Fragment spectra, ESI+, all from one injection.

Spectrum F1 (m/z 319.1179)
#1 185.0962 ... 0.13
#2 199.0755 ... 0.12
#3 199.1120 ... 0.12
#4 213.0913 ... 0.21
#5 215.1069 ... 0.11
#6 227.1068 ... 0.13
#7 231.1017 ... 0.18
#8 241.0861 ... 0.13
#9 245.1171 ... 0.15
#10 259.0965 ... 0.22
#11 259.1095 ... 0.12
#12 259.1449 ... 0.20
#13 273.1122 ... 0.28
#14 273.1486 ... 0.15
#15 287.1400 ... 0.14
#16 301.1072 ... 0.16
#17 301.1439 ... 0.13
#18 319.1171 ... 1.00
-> Composition C17H19O6+; not identified further. tR 407 s.
Fragment ions: 319.1171: C17H19O6+ (precursor) | 301.1072: C17H17O5+ loss of H2O | 273.1122: C16H17O4+ loss of CH2O2 | 259.0965: C15H15O4+ loss of C2H4O2 | 245.1171: C15H17O3+ loss of C2H2O3 | 241.0861: C15H13O3+ loss of C2H6O3 | 231.1017: C14H15O3+ loss of C3H4O3 | 227.1068: C15H15O2+ loss of C2H4O4 | 215.1069: C14H15O2+ | 213.0913: C14H13O2+ | 199.1120: C14H15O+ | 199.0755: C13H11O2+ | 185.0962: C13H13O+

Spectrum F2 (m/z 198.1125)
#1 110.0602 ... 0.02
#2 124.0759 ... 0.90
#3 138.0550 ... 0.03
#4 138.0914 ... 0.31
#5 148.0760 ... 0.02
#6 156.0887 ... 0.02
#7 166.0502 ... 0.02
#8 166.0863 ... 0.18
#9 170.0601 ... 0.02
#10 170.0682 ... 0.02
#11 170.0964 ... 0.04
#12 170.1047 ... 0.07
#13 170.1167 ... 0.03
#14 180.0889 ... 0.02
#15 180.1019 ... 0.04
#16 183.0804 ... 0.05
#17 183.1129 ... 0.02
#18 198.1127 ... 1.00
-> Likely formula C10H15NO3 ([M+H]+, ion C10H16NO3+). tR 414 s.
Fragment ions: 198.1127: C10H16NO3+ (precursor) | 166.0863: C9H12NO2+ loss of CH4O | 138.0914: C8H12NO+ loss of C2H4O2 | 124.0759: C7H10NO+ loss of C3H6O2

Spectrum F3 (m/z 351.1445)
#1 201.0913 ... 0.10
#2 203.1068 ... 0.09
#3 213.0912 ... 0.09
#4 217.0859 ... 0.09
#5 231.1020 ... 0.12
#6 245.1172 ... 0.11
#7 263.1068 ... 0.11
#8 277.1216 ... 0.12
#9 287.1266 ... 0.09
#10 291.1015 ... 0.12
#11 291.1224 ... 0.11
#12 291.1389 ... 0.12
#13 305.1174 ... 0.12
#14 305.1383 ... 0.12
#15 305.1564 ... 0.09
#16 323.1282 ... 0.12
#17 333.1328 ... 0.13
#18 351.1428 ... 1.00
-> No confident match or formula. tR 442 s.

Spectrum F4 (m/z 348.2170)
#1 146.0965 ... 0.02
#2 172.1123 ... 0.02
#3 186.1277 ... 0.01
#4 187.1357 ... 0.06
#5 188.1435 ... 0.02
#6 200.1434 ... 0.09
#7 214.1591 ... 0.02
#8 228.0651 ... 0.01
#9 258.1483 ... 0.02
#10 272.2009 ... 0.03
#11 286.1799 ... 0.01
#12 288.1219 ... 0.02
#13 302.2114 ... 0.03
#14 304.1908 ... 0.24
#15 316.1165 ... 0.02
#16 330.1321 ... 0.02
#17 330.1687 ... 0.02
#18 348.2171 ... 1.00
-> Composition C20H30NO4+; not identified further. tR 395 s.
Fragment ions: 348.2171: C20H30NO4+ (precursor) | 304.1908: C18H26NO3+ loss of C2H4O | 302.2114: C19H28NO2+ loss of CH2O2 | 286.1799: C18H24NO2+ loss of C2H6O2 | 272.2009: C18H26NO+ loss of C2H4O3 | 214.1591: C15H20N+ | 200.1434: C14H18N+ | 188.1435: C13H18N+ | 187.1357: C13H17N+• | 186.1277: C13H16N+ | 172.1123: C12H14N+ | 146.0965: C10H12N+

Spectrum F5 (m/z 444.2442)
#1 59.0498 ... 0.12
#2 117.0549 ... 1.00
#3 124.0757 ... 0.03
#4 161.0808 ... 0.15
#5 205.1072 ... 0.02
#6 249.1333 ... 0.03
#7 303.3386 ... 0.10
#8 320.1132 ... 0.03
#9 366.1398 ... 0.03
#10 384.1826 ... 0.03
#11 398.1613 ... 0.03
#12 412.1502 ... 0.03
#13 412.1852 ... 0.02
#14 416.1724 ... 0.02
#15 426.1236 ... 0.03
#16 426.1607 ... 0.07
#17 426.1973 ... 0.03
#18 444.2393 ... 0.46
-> Likely formula C18H34O11 ([M+NH4]+, ion C18H38NO11+). Likely class: Carboxylic acids and derivatives. tR 421 s.
Candidates for C18H34O11 [M+NH4]+, with the chance of each: COC(=O)COCCOCCOCCOCCOCCOCCOCC(=O)OC, p=46% | O=C(O)CCOCCOCCOCCOCCOCCOCCOCCC(=O)O, p=5% | none of these, p=49%
Fragment ions: 161.0808: C7H13O4+ | 117.0549: C5H9O3+ | 59.0498: C3H7O+

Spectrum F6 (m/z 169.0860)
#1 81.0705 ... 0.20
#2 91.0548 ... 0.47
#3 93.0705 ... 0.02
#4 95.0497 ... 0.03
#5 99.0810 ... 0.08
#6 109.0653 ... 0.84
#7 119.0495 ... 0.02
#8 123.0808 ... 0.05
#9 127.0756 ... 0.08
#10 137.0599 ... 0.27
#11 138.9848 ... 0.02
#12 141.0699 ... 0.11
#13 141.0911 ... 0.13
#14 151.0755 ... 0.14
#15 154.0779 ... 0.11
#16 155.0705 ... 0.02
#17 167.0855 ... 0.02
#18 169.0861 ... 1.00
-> Composition C9H13O3+; not identified further. tR 409 s.
Fragment ions: 169.0861: C9H13O3+ (precursor) | 151.0755: C9H11O2+ loss of H2O | 141.0911: C8H13O2+ loss of CO | 137.0599: C8H9O2+ loss of CH4O | 127.0756: C7H11O2+ loss of C2H2O | 123.0808: C8H11O+ loss of CH2O2 | 109.0653: C7H9O+ loss of C2H4O2 | 99.0810: C6H11O+ loss of C3H2O2 | 91.0548: C7H7+ loss of C2H6O3 | 81.0705: C6H9+ loss of C3H4O3

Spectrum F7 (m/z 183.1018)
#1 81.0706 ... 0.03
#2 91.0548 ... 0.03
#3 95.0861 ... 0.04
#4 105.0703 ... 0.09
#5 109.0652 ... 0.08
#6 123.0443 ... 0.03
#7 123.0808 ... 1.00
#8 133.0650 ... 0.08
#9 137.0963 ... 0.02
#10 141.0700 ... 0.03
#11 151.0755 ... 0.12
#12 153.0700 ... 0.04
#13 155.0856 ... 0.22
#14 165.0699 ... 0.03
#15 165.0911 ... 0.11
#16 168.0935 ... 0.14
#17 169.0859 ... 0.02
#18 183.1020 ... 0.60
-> Composition C10H15O3+; not identified further. tR 442 s.
Fragment ions: 183.1020: C10H15O3+ (precursor) | 165.0911: C10H13O2+ loss of H2O | 151.0755: C9H11O2+ loss of CH4O | 133.0650: C9H9O+ loss of CH6O2 | 123.0808: C8H11O+ loss of C2H4O2 | 109.0652: C7H9O+ loss of C3H6O2 | 105.0703: C8H9+ loss of C2H6O3 | 95.0861: C7H11+ loss of C3H4O3

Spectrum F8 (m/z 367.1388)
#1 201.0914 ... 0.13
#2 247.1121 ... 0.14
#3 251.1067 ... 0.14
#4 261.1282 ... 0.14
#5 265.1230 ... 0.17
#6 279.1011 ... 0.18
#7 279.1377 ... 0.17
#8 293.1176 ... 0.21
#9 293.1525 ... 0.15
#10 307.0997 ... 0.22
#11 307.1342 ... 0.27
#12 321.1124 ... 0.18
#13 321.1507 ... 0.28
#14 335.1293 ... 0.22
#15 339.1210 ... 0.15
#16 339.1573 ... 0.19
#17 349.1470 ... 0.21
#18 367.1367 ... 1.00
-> No annotation. tR 443 s.

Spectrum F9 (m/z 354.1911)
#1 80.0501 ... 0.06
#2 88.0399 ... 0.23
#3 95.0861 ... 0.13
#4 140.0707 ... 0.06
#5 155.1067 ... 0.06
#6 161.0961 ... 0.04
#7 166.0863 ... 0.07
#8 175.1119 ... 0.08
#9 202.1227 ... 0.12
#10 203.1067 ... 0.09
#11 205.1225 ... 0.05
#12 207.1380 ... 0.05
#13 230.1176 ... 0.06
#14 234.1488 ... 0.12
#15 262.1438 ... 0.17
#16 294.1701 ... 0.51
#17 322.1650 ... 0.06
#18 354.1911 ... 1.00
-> Likely formula C18H27NO6 ([M+H]+, ion C18H28NO6+). tR 446 s.
Candidates for C18H27NO6 [M+H]+, with the chance of each: COC(=O)CC1C(C(C)=CC=CC(C)C(=O)OC)CNC1C(=O)OC (in silico), p=14% | none of these, p=86%
Fragment ions: 354.1911: C18H28NO6+ (precursor) | 322.1650: C17H24NO5+ loss of CH4O | 294.1701: C16H24NO4+ loss of C2H4O2 | 262.1438: C15H20NO3+ loss of C3H8O3 | 234.1488: C14H20NO2+ | 207.1380: C13H19O2+ | 205.1225: C13H17O2+ | 203.1067: C13H15O2+ | 202.1227: C13H16NO+ | 175.1119: C12H15O+ | 166.0863: C9H12NO2+ | 161.0961: C11H13O+ | 155.1067: C9H15O2+ | 140.0707: C7H10NO2+ | 95.0861: C7H11+ | 88.0399: C3H6NO2+ | 80.0501: C5H6N+

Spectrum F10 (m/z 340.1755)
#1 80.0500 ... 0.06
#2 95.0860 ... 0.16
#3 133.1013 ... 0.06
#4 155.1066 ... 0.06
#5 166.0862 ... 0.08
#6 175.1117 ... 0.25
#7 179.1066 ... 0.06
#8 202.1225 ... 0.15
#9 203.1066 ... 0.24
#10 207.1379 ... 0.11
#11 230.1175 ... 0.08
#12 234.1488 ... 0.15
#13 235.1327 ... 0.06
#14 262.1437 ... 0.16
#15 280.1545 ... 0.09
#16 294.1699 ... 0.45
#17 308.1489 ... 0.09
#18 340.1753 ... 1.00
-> Likely formula C17H25NO6 ([M+H]+, ion C17H26NO6+). Likely class: Carboxylic acids and derivatives. tR 416 s.
Fragment ions: 340.1753: C17H26NO6+ (precursor) | 294.1699: C16H24NO4+ loss of CH2O2 | 280.1545: C15H22NO4+ loss of C2H4O2 | 262.1437: C15H20NO3+ loss of C2H6O3 | 235.1327: C14H19O3+ | 234.1488: C14H20NO2+ | 230.1175: C14H16NO2+ | 207.1379: C13H19O2+ | 203.1066: C13H15O2+ | 202.1225: C13H16NO+ | 179.1066: C11H15O2+ | 175.1117: C12H15O+ | 166.0862: C9H12NO2+ | 155.1066: C9H15O2+ | 133.1013: C10H13+ | 95.0860: C7H11+ | 80.0500: C5H6N+

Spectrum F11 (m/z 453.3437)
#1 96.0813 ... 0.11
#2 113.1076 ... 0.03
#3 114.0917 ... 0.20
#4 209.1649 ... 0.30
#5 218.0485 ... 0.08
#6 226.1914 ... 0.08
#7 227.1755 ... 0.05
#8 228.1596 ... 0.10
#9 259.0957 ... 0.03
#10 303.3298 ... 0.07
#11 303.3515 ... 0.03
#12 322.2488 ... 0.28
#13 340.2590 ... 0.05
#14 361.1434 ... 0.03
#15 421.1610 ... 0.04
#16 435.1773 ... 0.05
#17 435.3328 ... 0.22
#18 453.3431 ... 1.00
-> Composition C24H45N4O4+; not identified further. Likely class: Lactams. tR 394 s.
Fragment ions: 453.3431: C24H45N4O4+ (precursor) | 435.3328: C24H43N4O3+ loss of H2O | 322.2488: C18H32N3O2+ | 228.1596: C12H22NO3+ | 227.1755: C12H23N2O2+ | 226.1914: C12H24N3O+ | 209.1649: C12H21N2O+ | 114.0917: C6H12NO+ | 113.1076: C6H13N2+ | 96.0813: C6H10N+

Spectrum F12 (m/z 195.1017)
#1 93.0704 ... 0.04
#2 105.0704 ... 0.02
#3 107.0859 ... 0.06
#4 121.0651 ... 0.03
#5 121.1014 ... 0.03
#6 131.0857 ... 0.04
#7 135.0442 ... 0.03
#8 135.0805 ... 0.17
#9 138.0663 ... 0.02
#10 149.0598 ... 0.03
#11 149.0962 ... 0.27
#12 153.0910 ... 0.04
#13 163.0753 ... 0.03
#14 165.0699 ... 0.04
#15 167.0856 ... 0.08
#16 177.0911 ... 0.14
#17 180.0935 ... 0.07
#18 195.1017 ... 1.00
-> Composition C11H15O3+; not identified further. tR 390 s.
Fragment ions: 195.1017: C11H15O3+ (precursor) | 177.0911: C11H13O2+ loss of H2O | 163.0753: C10H11O2+ loss of CH4O | 153.0910: C9H13O2+ loss of C2H2O | 149.0962: C10H13O+ loss of CH2O2 | 149.0598: C9H9O2+ loss of C2H6O | 135.0805: C9H11O+ loss of C2H4O2 | 135.0442: C8H7O2+ loss of C3H8O | 131.0857: C10H11+ loss of CH2O2 + H2O | 121.1014: C9H13+ loss of C2H2O3 | 121.0651: C8H9O+ loss of C3H6O2 | 107.0859: C8H11+ loss of C3H4O3 | 105.0704: C8H9+ loss of C3H6O3 | 93.0704: C7H9+

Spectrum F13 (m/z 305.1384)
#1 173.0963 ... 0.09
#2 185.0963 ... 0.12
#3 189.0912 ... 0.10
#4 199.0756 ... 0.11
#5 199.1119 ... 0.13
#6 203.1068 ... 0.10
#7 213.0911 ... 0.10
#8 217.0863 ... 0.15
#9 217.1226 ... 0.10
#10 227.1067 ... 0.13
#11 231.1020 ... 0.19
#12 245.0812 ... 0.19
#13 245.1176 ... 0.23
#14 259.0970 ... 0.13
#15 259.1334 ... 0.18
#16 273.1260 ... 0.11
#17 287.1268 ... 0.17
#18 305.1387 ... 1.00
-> Composition C17H21O5+; not identified further. tR 438 s.
Fragment ions: 305.1387: C17H21O5+ (precursor) | 259.1334: C16H19O3+ loss of CH2O2 | 259.0970: C15H15O4+ loss of C2H6O | 245.1176: C15H17O3+ loss of C2H4O2 | 245.0812: C14H13O4+ loss of C3H8O | 231.1020: C14H15O3+ loss of C3H6O2 | 227.1067: C15H15O2+ loss of C2H6O3 | 217.1226: C14H17O2+ loss of C3H4O3 | 217.0863: C13H13O3+ loss of C4H8O2 | 213.0911: C14H13O2+ loss of C3H8O3 | 203.1068: C13H15O2+ | 199.1119: C14H15O+ | 199.0756: C13H11O2+ | 189.0912: C12H13O2+ | 185.0963: C13H13O+ | 173.0963: C12H13O+

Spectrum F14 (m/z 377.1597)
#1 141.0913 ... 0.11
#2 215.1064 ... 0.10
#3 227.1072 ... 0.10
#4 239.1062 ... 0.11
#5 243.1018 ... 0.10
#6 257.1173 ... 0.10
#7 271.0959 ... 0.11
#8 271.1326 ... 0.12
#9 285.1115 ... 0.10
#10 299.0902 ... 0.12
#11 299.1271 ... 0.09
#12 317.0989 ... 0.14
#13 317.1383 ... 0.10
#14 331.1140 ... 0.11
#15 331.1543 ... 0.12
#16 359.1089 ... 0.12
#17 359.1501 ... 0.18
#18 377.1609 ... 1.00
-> Composition C20H25O7+; not identified further. tR 442 s.
Fragment ions: 377.1609: C20H25O7+ (precursor) | 359.1501: C20H23O6+ loss of H2O | 331.1543: C19H23O5+ loss of CH2O2 | 317.1383: C18H21O5+ loss of C2H4O2 | 271.1326: C17H19O3+ | 257.1173: C16H17O3+ | 243.1018: C15H15O3+ | 227.1072: C15H15O2+ | 141.0913: C8H13O2+

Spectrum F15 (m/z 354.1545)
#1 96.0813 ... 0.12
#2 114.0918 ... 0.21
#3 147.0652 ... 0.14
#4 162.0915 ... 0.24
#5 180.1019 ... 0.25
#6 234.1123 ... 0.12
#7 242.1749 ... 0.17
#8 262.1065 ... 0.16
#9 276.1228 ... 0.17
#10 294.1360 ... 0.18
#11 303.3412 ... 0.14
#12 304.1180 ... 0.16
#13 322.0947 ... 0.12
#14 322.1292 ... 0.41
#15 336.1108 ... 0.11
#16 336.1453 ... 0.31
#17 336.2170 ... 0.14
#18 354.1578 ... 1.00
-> Likely formula C17H23NO7 ([M+H]+, ion C17H24NO7+). tR 412 s.
Fragment ions: 354.1578: C17H24NO7+ (precursor) | 336.1453: C17H22NO6+ loss of H2O | 322.1292: C16H20NO6+ loss of CH4O | 304.1180: C16H18NO5+ loss of CH6O2 | 294.1360: C15H20NO5+ loss of C2H4O2 | 276.1228: C15H18NO4+ loss of C2H6O3 | 234.1123: C13H16NO3+ | 180.1019: C10H14NO2+ | 162.0915: C10H12NO+ | 147.0652: C6H11O4+ | 114.0918: C6H12NO+ | 96.0813: C6H10N+

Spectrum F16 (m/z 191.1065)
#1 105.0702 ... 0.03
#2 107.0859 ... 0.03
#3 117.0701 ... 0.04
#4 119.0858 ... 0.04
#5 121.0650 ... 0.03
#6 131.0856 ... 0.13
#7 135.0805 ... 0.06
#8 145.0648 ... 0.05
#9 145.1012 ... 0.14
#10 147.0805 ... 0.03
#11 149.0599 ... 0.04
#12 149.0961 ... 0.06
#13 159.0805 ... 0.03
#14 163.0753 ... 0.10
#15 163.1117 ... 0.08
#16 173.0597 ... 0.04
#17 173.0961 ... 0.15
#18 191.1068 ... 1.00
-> Composition C12H15O2+; not identified further. tR 417 s.
Fragment ions: 191.1068: C12H15O2+ (precursor) | 173.0961: C12H13O+ loss of H2O | 163.1117: C11H15O+ loss of CO | 163.0753: C10H11O2+ loss of C2H4 | 159.0805: C11H11O+ loss of CH4O | 149.0961: C10H13O+ loss of C2H2O | 149.0599: C9H9O2+ loss of C3H6 | 147.0805: C10H11O+ loss of C2H4O | 145.1012: C11H13+ loss of CH2O2 | 145.0648: C10H9O+ loss of C2H6O | 135.0805: C9H11O+ loss of C3H4O | 131.0856: C10H11+ loss of C2H4O2 | 121.0650: C8H9O+ loss of C4H6O | 119.0858: C9H11+ loss of C3H4O2 | 117.0701: C9H9+ loss of C3H6O2 | 107.0859: C8H11+ loss of C4H4O2 | 105.0702: C8H9+ loss of C4H6O2

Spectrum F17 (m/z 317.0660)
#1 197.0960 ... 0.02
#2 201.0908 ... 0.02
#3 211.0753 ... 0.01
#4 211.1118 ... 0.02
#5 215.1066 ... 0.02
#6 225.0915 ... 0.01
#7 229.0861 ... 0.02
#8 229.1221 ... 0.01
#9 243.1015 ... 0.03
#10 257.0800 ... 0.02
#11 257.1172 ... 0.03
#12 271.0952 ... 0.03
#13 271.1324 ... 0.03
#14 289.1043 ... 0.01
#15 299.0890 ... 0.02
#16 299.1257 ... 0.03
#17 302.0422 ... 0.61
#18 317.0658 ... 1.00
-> Composition C16H13O7+; not identified further. tR 400 s.
Fragment ions: 317.0658: C16H13O7+ (precursor) | 302.0422: C15H10O7+•

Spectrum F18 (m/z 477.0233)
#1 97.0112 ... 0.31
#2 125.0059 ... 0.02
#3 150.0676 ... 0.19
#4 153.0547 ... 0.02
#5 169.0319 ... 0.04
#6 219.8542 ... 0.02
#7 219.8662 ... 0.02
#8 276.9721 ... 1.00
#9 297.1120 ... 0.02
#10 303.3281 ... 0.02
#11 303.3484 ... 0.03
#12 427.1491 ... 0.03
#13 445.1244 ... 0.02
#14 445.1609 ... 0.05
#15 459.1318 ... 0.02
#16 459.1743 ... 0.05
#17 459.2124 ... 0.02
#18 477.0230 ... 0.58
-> No confident match or formula. tR 410 s.

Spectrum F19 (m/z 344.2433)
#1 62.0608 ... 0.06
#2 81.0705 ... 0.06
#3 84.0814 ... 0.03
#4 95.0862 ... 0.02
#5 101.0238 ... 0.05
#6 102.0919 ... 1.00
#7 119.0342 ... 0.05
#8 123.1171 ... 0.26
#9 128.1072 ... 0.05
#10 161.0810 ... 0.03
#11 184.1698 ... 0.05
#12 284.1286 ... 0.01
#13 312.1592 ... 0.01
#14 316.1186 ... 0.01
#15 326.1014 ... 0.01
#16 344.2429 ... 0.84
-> Likely formula C18H33NO5 ([M+H]+, ion C18H34NO5+). Likely class: Fatty Acyls. tR 403 s.
Candidates for C18H33NO5 [M+H]+, with the chance of each: CCCOC(=O)CCC(=O)OC1CC(C)(C)N(CCO)C(C)(C)C1 (in silico), p=7% | CC(C)OC(=O)CCC(=O)OC1CC(C)(C)N(CCO)C(C)(C)C1 (in silico), p=4% | none of these, p=89%
Fragment ions: 344.2429: C18H34NO5+ (precursor) | 184.1698: C11H22NO+ | 128.1072: C7H14NO+ | 123.1171: C9H15+ | 119.0342: C4H7O4+ | 102.0919: C5H12NO+ | 101.0238: C4H5O3+ | 81.0705: C6H9+ | 62.0608: C2H8NO+

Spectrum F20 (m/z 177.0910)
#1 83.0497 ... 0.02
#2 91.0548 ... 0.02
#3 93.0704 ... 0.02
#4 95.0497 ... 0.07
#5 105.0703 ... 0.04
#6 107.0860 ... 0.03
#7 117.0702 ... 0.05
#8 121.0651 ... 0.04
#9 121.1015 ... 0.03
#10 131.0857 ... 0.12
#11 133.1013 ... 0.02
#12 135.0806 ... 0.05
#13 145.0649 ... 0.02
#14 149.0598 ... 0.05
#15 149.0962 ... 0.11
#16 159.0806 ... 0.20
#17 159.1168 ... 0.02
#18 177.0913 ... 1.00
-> Composition C11H13O2+; not identified further. tR 389 s.
Fragment ions: 177.0913: C11H13O2+ (precursor) | 159.0806: C11H11O+ loss of H2O | 149.0962: C10H13O+ loss of CO | 149.0598: C9H9O2+ loss of C2H4 | 145.0649: C10H9O+ loss of CH4O | 135.0806: C9H11O+ loss of C2H2O | 133.1013: C10H13+ loss of CO2 | 131.0857: C10H11+ loss of CH2O2 | 121.1015: C9H13+ loss of C2O2 | 121.0651: C8H9O+ loss of C3H4O | 117.0702: C9H9+ loss of C2H4O2 | 107.0860: C8H11+ loss of C3H2O2 | 105.0703: C8H9+ loss of C3H4O2 | 95.0497: C6H7O+ loss of C5H6O | 93.0704: C7H9+ loss of C4H4O2 | 91.0548: C7H7+ loss of C4H6O2 | 83.0497: C5H7O+ loss of C6H6O

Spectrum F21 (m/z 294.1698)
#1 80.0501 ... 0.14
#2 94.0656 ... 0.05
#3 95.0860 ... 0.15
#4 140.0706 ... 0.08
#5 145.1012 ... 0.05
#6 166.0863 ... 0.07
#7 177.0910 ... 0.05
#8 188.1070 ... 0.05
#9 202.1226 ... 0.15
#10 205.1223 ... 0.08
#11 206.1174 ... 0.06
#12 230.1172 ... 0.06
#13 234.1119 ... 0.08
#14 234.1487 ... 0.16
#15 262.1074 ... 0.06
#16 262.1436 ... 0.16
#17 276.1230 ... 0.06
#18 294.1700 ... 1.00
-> Composition C16H24NO4+; not identified further. tR 417 s.
Fragment ions: 294.1700: C16H24NO4+ (precursor) | 262.1436: C15H20NO3+ loss of CH4O | 234.1487: C14H20NO2+ loss of C2H4O2 | 206.1174: C12H16NO2+ loss of C4H8O2 | 205.1223: C13H17O2+ loss of C3H7NO2 | 202.1226: C13H16NO+ loss of C3H8O3 | 188.1070: C12H14NO+ | 177.0910: C11H13O2+ | 166.0863: C9H12NO2+ | 145.1012: C11H13+ | 140.0706: C7H10NO2+ | 95.0860: C7H11+ | 94.0656: C6H8N+ | 80.0501: C5H6N+

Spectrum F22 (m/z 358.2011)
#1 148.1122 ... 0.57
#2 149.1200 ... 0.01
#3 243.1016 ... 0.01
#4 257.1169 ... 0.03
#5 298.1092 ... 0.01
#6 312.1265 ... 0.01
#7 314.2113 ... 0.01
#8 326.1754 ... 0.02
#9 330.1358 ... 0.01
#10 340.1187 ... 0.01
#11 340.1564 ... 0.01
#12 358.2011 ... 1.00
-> Composition C21H28NO4+; not identified further. tR 416 s.
Fragment ions: 358.2011: C21H28NO4+ (precursor) | 148.1122: C10H14N+

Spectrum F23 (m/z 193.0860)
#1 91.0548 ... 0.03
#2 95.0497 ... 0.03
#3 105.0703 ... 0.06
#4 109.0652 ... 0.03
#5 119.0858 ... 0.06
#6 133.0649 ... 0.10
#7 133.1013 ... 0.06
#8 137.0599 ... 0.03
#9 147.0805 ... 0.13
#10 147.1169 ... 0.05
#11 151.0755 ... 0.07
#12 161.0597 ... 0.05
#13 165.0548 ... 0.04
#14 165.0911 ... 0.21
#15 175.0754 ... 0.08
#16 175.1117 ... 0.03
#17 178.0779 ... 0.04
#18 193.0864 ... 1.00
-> Composition C11H13O3+; not identified further. tR 426 s.
Fragment ions: 193.0864: C11H13O3+ (precursor) | 175.0754: C11H11O2+ loss of H2O | 165.0911: C10H13O2+ loss of CO | 165.0548: C9H9O3+ loss of C2H4 | 161.0597: C10H9O2+ loss of CH4O | 151.0755: C9H11O2+ loss of C2H2O | 147.0805: C10H11O+ loss of CH2O2 | 137.0599: C8H9O2+ loss of C3H4O | 133.0649: C9H9O+ loss of C2H4O2 | 119.0858: C9H11+ loss of C2H2O3 | 109.0652: C7H9O+ loss of C4H4O2 | 105.0703: C8H9+ loss of C3H4O3 | 95.0497: C6H7O+ loss of C5H6O2 | 91.0548: C7H7+

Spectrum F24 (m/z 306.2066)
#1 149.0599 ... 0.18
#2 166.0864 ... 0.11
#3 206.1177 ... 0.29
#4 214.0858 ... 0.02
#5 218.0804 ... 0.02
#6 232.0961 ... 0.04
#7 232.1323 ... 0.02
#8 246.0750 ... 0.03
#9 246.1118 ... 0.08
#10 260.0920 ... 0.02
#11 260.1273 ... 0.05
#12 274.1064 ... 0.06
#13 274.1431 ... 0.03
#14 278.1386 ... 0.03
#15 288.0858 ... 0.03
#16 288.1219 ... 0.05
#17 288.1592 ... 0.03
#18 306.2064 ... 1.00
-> Likely formula C18H27NO3 ([M+H]+, ion C18H28NO3+). tR 391 s.
Candidates for C18H27NO3 [M+H]+, with the chance of each: CC1(C)CC(O)CC(C)(C)N1CCOC(=O)c1ccccc1 (in silico), p=13% | none of these, p=87%
Fragment ions: 306.2064: C18H28NO3+ (precursor) | 206.1177: C12H16NO2+ | 166.0864: C9H12NO2+ | 149.0599: C9H9O2+

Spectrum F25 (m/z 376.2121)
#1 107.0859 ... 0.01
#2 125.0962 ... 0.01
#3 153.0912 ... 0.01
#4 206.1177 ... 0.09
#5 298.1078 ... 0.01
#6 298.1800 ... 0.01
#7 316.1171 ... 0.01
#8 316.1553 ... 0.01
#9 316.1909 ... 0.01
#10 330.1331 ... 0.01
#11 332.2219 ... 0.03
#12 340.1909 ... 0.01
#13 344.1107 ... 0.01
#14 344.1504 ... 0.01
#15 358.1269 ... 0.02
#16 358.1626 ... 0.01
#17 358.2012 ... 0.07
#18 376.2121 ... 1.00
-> Ion formula probably C21H30NO5+. tR 406 s.
Fragment ions: 376.2121: C21H30NO5+ (precursor) | 358.2012: C21H28NO4+ loss of H2O | 340.1909: C21H26NO3+ loss of 2 H2O | 332.2219: C20H30NO3+ loss of CO2 | 316.1909: C19H26NO3+ loss of C2H4O2 | 316.1553: C18H22NO4+ loss of C3H8O | 298.1800: C19H24NO2+ loss of C2H6O3 | 206.1177: C12H16NO2+ | 153.0912: C9H13O2+ | 125.0962: C8H13O+ | 107.0859: C8H11+

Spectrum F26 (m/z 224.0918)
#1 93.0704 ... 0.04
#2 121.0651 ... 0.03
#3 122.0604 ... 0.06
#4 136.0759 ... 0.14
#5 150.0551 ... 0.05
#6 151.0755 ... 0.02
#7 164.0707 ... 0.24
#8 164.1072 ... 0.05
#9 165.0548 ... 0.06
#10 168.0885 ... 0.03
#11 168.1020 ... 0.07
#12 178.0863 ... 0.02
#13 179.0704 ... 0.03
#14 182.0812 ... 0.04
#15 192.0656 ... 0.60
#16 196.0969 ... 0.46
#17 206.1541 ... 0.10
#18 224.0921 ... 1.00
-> Composition C11H14NO4+; not identified further. tR 393 s.
Fragment ions: 224.0921: C11H14NO4+ (precursor) | 196.0969: C10H14NO3+ loss of CO | 192.0656: C10H10NO3+ loss of CH4O | 182.0812: C9H12NO3+ loss of C2H2O | 179.0704: C10H11O3+ loss of CH3NO | 168.1020: C9H14NO2+ loss of C2O2 | 165.0548: C9H9O3+ loss of C2H5NO | 164.0707: C9H10NO2+ loss of C2H4O2 | 151.0755: C9H11O2+ loss of C2H3NO2 | 150.0551: C8H8NO2+ loss of C3H6O2 | 136.0759: C8H10NO+ loss of C3H4O3 | 122.0604: C7H8NO+ | 121.0651: C8H9O+ | 93.0704: C7H9+

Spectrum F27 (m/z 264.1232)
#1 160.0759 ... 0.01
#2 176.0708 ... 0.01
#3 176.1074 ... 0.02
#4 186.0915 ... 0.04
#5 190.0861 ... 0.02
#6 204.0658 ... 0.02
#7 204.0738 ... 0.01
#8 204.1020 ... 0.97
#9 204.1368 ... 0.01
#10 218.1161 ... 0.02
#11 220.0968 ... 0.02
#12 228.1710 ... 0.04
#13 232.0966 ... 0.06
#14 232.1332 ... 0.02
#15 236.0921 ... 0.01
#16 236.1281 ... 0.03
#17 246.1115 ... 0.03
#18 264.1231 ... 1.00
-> Composition C14H18NO4+; not identified further. tR 426 s.
Fragment ions: 264.1231: C14H18NO4+ (precursor) | 232.0966: C13H14NO3+ loss of CH4O | 204.1020: C12H14NO2+ loss of C2H4O2 | 186.0915: C12H12NO+ loss of C2H6O3

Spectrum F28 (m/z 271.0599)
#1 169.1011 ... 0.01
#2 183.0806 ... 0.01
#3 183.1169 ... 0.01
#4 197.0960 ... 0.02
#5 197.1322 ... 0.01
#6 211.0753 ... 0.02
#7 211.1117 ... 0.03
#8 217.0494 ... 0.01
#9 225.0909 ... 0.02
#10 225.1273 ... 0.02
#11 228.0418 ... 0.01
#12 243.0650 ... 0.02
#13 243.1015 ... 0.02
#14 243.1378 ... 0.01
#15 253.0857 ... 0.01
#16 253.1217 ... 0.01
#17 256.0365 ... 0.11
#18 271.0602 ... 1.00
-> Composition C15H11O5+; not identified further. tR 417 s.
Fragment ions: 271.0602: C15H11O5+ (precursor) | 256.0365: C14H8O5+• | 243.0650: C14H11O4+ loss of CO | 217.0494: C12H9O4+ loss of C3H2O | 183.0806: C13H11O+ loss of C2O4

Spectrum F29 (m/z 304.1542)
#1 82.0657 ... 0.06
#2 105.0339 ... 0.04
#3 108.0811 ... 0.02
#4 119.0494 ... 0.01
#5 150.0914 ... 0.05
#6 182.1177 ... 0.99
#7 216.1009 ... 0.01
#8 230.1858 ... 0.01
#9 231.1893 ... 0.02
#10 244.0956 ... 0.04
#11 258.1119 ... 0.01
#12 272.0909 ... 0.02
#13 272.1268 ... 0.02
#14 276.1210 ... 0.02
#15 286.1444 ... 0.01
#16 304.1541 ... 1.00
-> Putatively Cocaine (C17H21NO4, [M+H]+): COC(=O)C1C(OC(=O)c2ccccc2)CC2CCC1N2C. Class: Benzene and substituted derivatives. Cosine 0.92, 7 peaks. tR 422 s.
Fragment ions: 304.1541: C17H22NO4+ (precursor) | 182.1177: C10H16NO2+ from *C1CC2CCC(C1C(=O)OC)N2C | 150.0914: C9H12NO+ | 119.0494: C8H7O+ | 108.0811: C7H10N+ | 105.0339: C7H5O+ benzoyl | 82.0657: C5H8N+

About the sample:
Listed for the study as a whole: Synechococcus, environmental samples
Acquired on: Orbitrap QExactive HF
Preparation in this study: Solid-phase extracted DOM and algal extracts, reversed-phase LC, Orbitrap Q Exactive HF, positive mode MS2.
Material: marine DOM
Data set: DOM Interlab-LCMS 2021 - lab15
Accession: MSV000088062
